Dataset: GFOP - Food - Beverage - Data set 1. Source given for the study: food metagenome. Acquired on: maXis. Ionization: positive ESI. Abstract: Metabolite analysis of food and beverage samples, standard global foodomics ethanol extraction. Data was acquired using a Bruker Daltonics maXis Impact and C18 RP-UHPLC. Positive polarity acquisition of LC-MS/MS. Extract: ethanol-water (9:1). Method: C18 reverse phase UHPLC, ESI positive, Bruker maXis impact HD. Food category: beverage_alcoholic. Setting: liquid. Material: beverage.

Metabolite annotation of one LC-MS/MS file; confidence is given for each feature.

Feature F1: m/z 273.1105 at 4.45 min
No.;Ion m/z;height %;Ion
1;195.0783;18;C14H11O+ loss of C2H6O3
2;197.0572;12;C13H9O2+ loss of C3H8O2
3;198.0648;15;
4;199.0729;49;C13H11O2+ loss of C3H6O2
5;212.0809;24;
6;213.0516;13;C13H9O3+ loss of C3H8O
7;226.0600;14;
8;227.0684;100;C14H11O3+ loss of C2H6O
9;227.1042;16;C15H15O2+ loss of CH2O2
10;228.0713;13;
11;240.0756;17;
12;245.0790;29;C14H13O4+ loss of C2H4
13;255.0999;45;C16H15O3+ loss of H2O
14;273.1105;30;C16H17O4+ (precursor)
Annotation: The ion is C16H17O4+. Confidence 0.99.

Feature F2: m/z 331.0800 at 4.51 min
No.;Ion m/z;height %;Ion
1;166.0239;15;
2;167.0314;20;C8H7O4+
3;177.0162;10;C9H5O4+
4;181.0471;100;C9H9O4+
5;182.0508;10;
6;227.0712;8;
7;243.0649;15;
8;255.0629;11;C15H11O4+ loss of C2H4O3
9;258.0497;7;
10;271.0576;9;C15H11O5+ loss of C2H4O2
11;273.0730;7;C15H13O5+ loss of C2H2O2
12;301.0672;8;C16H13O6+ loss of CH2O
13;316.0576;6;
14;331.0797;17;C17H15O7+ (precursor)
Annotation: The ion is C17H15O7+. Confidence 0.99.

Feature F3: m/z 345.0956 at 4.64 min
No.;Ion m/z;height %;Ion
1;137.0574;84;C8H9O2+
2;153.0525;19;C8H9O3+
3;197.0573;16;C13H9O2+
4;229.0841;25;C14H13O3+
5;242.0550;21;
6;257.0787;22;C15H13O4+ loss of C3H4O3
7;270.0501;20;
8;285.0736;100;C16H13O5+ loss of C2H4O2
9;286.0776;17;
10;287.0530;42;C15H11O6+ loss of C3H6O
11;289.1051;32;C16H17O5+ loss of C2O2
12;313.0690;26;C17H13O6+ loss of CH4O
13;330.0720;34;
14;345.0951;49;C18H17O7+ (precursor)
Annotation: Ion C18H17O7+, likely [M+H]+ of C18H16O7; structure open. Confidence 0.75.

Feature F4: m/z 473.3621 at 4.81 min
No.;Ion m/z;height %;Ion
1;93.0685;2;
2;109.0994;4;C8H13+
3;111.0786;2;
4;123.1144;2;
5;135.0781;5;C9H11O+
6;135.1144;14;C10H15+
7;161.1299;2;
8;163.1100;2;
9;177.1623;2;
10;201.1615;3;
11;219.1723;36;C15H23O+
12;220.1758;6;
13;237.1827;100;C15H25O2+
14;238.1862;17;
Annotation: The ion is C30H49O4+. Class: Prenol lipids. Confidence 0.99.

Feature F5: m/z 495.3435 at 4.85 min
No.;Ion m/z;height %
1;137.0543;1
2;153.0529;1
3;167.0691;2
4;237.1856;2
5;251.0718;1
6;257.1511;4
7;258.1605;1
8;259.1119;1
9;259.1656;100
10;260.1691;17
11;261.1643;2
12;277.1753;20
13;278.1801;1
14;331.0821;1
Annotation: The ion is C30H48NaO4+. This ion alone may not settle the call. Confidence 0.97.

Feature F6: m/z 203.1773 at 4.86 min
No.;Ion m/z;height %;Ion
1;91.0531;38;C7H7+
2;95.0844;19;C7H11+
3;105.0682;100;C8H9+ loss of C7H14
4;107.0836;22;C8H11+ loss of C7H12
5;109.0993;22;C8H13+ loss of C7H10
6;117.0678;18;C9H9+ loss of C6H14
7;119.0834;84;C9H11+ loss of C6H12
8;121.0988;15;C9H13+ loss of C6H10
9;131.0826;18;
10;133.0991;67;C10H13+ loss of C5H10
11;145.0989;37;C11H13+ loss of C4H10
12;147.1143;91;C11H15+ loss of C4H8
13;161.1300;22;C12H17+ loss of C3H6
14;203.1785;19;C15H23+ (precursor)
Annotation: The ion is C15H23+. Confidence 1.00.

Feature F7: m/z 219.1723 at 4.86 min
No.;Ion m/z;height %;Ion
1;81.0690;19;C6H9+
2;95.0836;34;C7H11+
3;105.0681;78;C8H9+
4;107.0839;27;C8H11+
5;109.0992;25;C8H13+
6;119.0837;68;C9H11+
7;121.0994;29;C9H13+ loss of C6H10O
8;123.1146;47;C9H15+ loss of C6H8O
9;133.0990;55;C10H13+ loss of C5H10O
10;137.0941;25;C9H13O+ loss of C6H10
11;145.0992;24;C11H13+ loss of C4H10O
12;147.1145;100;C11H15+ loss of C4H8O
13;161.1302;28;C12H17+ loss of C3H6O
14;203.1772;23;
Annotation: The ion is C15H23O+. Confidence 0.99.

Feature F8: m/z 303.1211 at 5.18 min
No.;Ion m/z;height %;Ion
1;79.0532;5;C6H7+
2;105.0679;14;C8H9+
3;107.0473;24;C7H7O+
4;122.0346;4;
5;123.0420;100;C7H7O2+
6;124.0481;11;
7;133.0628;36;C9H9O+
8;137.0577;11;C8H9O2+
9;149.0565;9;
10;152.0453;11;
11;161.0571;36;C10H9O2+
12;162.0608;4;
13;167.0684;58;C9H11O3+
14;168.0710;5;
Annotation: Ion C17H19O5+, likely [M+H]+ of C17H18O5; structure open. Class: Isoflavonoids. Confidence 0.97.
Chance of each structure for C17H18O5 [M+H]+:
  COc1ccc(C2COc3cc(O)ccc3C2)c(OC)c1O: 0.35
  3-(2-Hydroxy-3,4-dimethoxyphenyl)-7-chromanol, COc1ccc(C2COc3cc(O)ccc3C2)c(O)c1OC: 0.14
  Sphaerosin, COc1c(O)ccc(C2COc3cc(O)ccc3C2)c1OC: 0.07
  COc1cc(C2COc3cc(O)ccc3C2)cc(O)c1OC: 0.05
  COc1cc(OC)c(C2COc3cc(O)ccc3C2)cc1O (in silico): 0.03
  not listed: 0.36

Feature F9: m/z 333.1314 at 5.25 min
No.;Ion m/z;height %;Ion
1;107.0468;12;C7H7O+
2;124.0505;7;
3;125.0566;6;
4;138.0292;9;
5;139.0356;22;
6;147.0396;7;
7;152.0437;7;
8;153.0517;100;C8H9O3+
9;161.0569;6;C10H9O2+
10;166.0620;10;
11;167.0688;50;C9H11O3+
12;179.0679;7;C10H11O3+
13;181.0857;14;
14;189.0527;8;C11H9O3+
Annotation: Ion C18H21O6+, likely [M+H]+ of C18H20O6; structure open. Class: Isoflavonoids. Confidence 0.90.
Chance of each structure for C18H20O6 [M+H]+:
  Duartin (-), COc1ccc(C2COc3c(ccc(O)c3OC)C2)c(OC)c1O: 0.33
  COc1ccc2c(c1OC)OCC(c1ccc(O)c(O)c1OC)C2: 0.04
  not listed: 0.63

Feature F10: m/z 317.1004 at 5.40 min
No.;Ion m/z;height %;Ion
1;122.0343;5;
2;137.0573;100;C8H9O2+
3;138.0610;8;
4;153.0524;20;C8H9O3+
5;197.0575;5;C13H9O2+
6;225.0514;3;
7;242.0546;8;
8;243.0631;3;
9;257.0784;8;C15H13O4+ loss of C2H4O2
10;285.0736;3;
11;287.0534;19;C15H11O6+ loss of C2H6
12;289.1053;13;C16H17O5+ loss of CO
13;302.0763;6;
14;317.0997;4;C17H17O6+ (precursor)
Annotation: The ion is C17H17O6+. Confidence 0.94.

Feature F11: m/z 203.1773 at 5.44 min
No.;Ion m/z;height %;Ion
1;79.0543;18;C6H7+
2;81.0690;52;C6H9+
3;91.0523;24;C7H7+
4;93.0684;68;C7H9+
5;95.0843;41;C7H11+
6;105.0676;34;C8H9+ loss of C7H14
7;107.0840;85;C8H11+ loss of C7H12
8;109.0991;31;C8H13+ loss of C7H10
9;119.0825;23;
10;121.0977;31;
11;123.1146;100;C9H15+ loss of C6H8
12;135.1143;79;C10H15+ loss of C5H8
13;145.1000;18;C11H13+ loss of C4H10
14;149.1310;75;C11H17+ loss of C4H6
Annotation: The ion is C15H23+. Confidence 1.00.
Chance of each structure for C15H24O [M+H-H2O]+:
  2,6-di-tert-butyl-4-methylphenol, Cc1cc(C(C)(C)C)c(O)c(C(C)(C)C)c1: 0.30
  not listed: 0.70

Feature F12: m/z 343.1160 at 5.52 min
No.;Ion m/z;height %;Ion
1;133.0624;1;C9H9O+
2;153.0157;2;C7H5O4+
3;181.0108;4;C8H5O5+
4;284.0645;2;
5;285.0746;7;C16H13O5+ loss of C3H6O
6;286.0778;1;
7;299.0900;2;C17H15O5+ loss of C2H4O
8;313.0691;100;C17H13O6+ loss of C2H6
9;314.0725;15;
10;315.0757;2;
11;327.0849;3;C18H15O6+ loss of CH4
12;328.0928;9;
13;329.0957;1;
14;343.1162;32;C19H19O6+ (precursor)
Annotation: C19H18O6, seen as [M+H]+. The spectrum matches 6-Demethoxytangeretin, COc1ccc(-c2cc(=O)c3c(OC)cc(OC)c(OC)c3o2)cc1 (MSI level 2). (Phenylpropanoids and polyketides > Flavonoids)
